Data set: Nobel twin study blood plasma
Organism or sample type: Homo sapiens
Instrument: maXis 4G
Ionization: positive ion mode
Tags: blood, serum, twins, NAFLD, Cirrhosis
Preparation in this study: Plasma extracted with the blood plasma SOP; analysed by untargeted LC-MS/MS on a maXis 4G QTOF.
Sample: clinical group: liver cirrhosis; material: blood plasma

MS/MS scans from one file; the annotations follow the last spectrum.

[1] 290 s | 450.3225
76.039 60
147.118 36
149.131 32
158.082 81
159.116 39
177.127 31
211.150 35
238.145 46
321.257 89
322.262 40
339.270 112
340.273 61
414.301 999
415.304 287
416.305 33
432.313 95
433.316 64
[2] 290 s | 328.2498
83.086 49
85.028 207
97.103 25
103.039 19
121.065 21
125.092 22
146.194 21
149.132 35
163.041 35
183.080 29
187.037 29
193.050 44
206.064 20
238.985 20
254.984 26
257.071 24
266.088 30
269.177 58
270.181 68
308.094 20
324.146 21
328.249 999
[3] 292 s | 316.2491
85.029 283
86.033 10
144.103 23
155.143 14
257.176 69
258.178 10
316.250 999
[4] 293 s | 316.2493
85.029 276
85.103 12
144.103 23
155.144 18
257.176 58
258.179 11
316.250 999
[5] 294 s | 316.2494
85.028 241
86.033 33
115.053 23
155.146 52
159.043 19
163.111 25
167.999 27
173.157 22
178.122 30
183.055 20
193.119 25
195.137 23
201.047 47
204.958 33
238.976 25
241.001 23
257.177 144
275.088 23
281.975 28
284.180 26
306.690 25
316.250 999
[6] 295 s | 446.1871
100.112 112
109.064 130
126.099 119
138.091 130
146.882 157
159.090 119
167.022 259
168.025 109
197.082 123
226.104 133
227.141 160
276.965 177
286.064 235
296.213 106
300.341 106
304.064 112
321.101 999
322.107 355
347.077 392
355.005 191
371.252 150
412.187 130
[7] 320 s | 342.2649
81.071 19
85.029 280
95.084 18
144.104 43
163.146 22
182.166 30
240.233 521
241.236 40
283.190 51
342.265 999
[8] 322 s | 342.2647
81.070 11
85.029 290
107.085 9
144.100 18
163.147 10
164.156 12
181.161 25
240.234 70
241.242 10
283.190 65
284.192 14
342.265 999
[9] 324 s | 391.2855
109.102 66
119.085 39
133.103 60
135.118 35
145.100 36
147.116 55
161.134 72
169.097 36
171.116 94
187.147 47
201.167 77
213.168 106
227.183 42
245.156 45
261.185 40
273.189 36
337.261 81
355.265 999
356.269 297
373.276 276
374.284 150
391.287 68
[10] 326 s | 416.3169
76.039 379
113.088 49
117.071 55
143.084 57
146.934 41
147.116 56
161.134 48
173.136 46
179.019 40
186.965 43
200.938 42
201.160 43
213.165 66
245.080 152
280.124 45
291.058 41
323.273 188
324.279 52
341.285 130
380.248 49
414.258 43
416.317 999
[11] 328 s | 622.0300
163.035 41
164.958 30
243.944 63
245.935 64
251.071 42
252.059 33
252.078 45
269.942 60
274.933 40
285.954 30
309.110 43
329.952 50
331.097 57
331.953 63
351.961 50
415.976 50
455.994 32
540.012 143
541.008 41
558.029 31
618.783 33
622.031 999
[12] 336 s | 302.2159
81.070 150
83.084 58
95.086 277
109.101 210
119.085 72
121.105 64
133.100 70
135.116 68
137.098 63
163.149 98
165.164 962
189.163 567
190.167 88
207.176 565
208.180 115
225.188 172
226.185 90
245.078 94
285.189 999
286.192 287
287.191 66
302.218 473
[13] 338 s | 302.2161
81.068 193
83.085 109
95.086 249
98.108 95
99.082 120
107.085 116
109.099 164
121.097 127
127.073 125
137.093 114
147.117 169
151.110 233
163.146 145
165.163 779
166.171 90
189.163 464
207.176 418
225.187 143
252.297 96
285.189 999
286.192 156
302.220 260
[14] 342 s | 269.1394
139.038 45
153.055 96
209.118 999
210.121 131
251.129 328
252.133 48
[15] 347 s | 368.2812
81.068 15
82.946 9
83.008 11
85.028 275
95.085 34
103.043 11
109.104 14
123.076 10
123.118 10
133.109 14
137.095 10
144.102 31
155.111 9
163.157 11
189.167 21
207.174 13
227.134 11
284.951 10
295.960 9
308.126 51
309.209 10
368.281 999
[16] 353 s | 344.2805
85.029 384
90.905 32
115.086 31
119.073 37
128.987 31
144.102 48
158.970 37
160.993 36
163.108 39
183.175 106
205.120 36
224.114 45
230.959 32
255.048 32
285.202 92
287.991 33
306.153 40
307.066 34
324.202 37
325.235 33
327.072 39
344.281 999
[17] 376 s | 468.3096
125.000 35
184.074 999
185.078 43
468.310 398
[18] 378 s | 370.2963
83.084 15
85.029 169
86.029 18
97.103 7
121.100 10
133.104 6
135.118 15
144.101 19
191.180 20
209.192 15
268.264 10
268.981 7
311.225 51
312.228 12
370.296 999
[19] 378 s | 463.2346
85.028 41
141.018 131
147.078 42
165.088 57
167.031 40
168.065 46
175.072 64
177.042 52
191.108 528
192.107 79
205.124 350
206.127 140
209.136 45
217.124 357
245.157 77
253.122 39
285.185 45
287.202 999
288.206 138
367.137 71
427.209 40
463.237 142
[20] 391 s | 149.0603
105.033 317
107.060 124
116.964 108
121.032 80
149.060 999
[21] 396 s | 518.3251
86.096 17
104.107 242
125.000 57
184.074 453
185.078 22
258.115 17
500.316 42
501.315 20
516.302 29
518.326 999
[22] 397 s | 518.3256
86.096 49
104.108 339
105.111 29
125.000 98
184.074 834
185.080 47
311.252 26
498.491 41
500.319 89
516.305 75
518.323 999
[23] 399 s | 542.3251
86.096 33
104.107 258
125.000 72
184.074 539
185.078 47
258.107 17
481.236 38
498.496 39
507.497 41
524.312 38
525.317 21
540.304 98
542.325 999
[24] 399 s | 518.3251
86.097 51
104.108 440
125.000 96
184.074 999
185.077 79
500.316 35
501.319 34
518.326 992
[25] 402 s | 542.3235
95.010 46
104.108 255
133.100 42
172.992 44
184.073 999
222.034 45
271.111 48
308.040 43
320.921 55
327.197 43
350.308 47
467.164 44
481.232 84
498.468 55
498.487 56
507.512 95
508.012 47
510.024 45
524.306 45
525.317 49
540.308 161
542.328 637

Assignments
1 (450.3225): Fragment formulas: 432.313 C26H42NO4+, 414.301 C26H40NO3+, 339.270 C24H35O+. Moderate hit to Glycoursodeoxycholic acid, C12CC(O)CCC1(C)C1CCC3(C)C(C(C)CCC(=O)NCC(=O)O)CCC3C1C(O)C2; C26H43NO5 as [M+H]+. The formula is firmer than the structure. The spectrum does not separate it from glycodeoxycholic acid (CC(CCC(=O)NCC(=O)O)C1CCC2C3CCC4CC(O)CCC4(C)C3CC(O)C12C).
2 (328.2498): Peaks explained: 269.177 C15H25O4+, 85.028 C4H5O2+, 83.086 C6H11+. Ion formula C18H34NO4+; adduct and structure open. Confidence 0.93.
3 (316.2491): Level 3: CAR 10:0 | C17H33NO4 | [M+H]+.
4 (316.2493): CAR 10:0, C17H33NO4, [M+H]+; acylcarnitine by its class-specific fragments. Branching and the place of the chain on the backbone are not determined.
5 (316.2494): Ion formula C17H34NO4+; adduct and structure open. Class: Fatty Acyls.
6 (446.1871): Fragment formulas: 321.101 C14H17N4O3S+, 286.064 C14H12N3O2S+, 227.141 C11H19N2O3+. Ion C21H28N5O4S+, likely [M+H]+ of C21H27N5O4S; structure open. Confidence 1.00.
7 (342.2649): Peaks explained: 283.190 C16H27O4+, 240.233 C15H30NO+, 85.029 C4H5O2+. CAR 12:1, C19H35NO4, [M+H]+; acylcarnitine by its class-specific fragments.
8 (342.2647): Assigned ions: 283.190 C16H27O4+, 240.234 C15H30NO+, 85.029 C4H5O2+. Ion formula C19H36NO4+; adduct and structure open. Class: Fatty Acyls. Confidence 1.00.
9 (391.2855): Ion formula C24H39O4+; adduct and structure open.
10 (416.3169): Ion formula C26H42NO3+; adduct and structure open.
Chance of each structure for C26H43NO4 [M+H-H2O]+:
- Glycolithocholic acid, CC(CCC(=O)NCC(=O)O)C1CCC2C3CCC4CC(O)CCC4(C)C3CCC12C, p=0.26
- not listed, p=0.74
11 (622.0300): Unknown.
12 (302.2159): Ion formula C16H32NO2S+; adduct and structure open.
13 (302.2161): Ion formula C16H32NO2S+; adduct and structure open.
14 (269.1394): Peaks explained: 251.129 C14H19O4+, 209.118 C12H17O3+, 153.055 C8H9O3+. Ion formula C14H21O5+; adduct and structure open. Confidence 0.99.
15 (368.2812): Peaks explained: 207.174 C14H23O+, 144.102 C7H14NO2+, 95.085 C7H11+, 85.028 C4H5O2+. Level 3: CAR 14:2 | C21H37NO4 | [M+H]+.
16 (344.2805): Main product ions: 183.175 C12H23O+, 144.102 C7H14NO2+, 85.029 C4H5O2+. Ion formula C19H38NO4+; adduct and structure open. Confidence 0.99.
17 (468.3096): Ion formula C22H47NO7P+; adduct and structure open.
18 (370.2963): Fragments: 311.225 C18H31O4+, 191.180 C14H23+, 85.029 C4H5O2+. [M+H]+ of CAR 14:1, C21H39NO4 (rule-based lipid annotation).
19 (463.2346): Ion formula C25H35O8+; adduct and structure open.
20 (149.0603): Ion C9H9O2+, likely [M+H]+ of C9H8O2; structure open.
Chance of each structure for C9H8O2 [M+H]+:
- Vinyl benzoate, C=COC(=O)c1ccccc1, p=0.30
- not listed, p=0.70
21 (518.3251): Main product ions: 500.316 C26H47NO6P+, 184.074 C5H15NO4P+, 125.000 C2H6O4P+, 104.107 C5H14NO+. Level 3: LPC 18:3 | C26H48NO7P | [M+H]+.
22 (518.3256): [M+H]+ of LPC 18:3, C26H48NO7P (rule-based lipid annotation). Double-bond position and branching are not determined.
23 (542.3251): Fragments are those of a lysophosphatidylcholine. Mass fits LPC 20:5, C28H48NO7P, as [M+H]+.
24 (518.3251): Lipid: LPC 18:3 (C26H48NO7P, [M+H]+).
25 (542.3235): [M+H]+ of LPC 20:5, C28H48NO7P (rule-based lipid annotation).
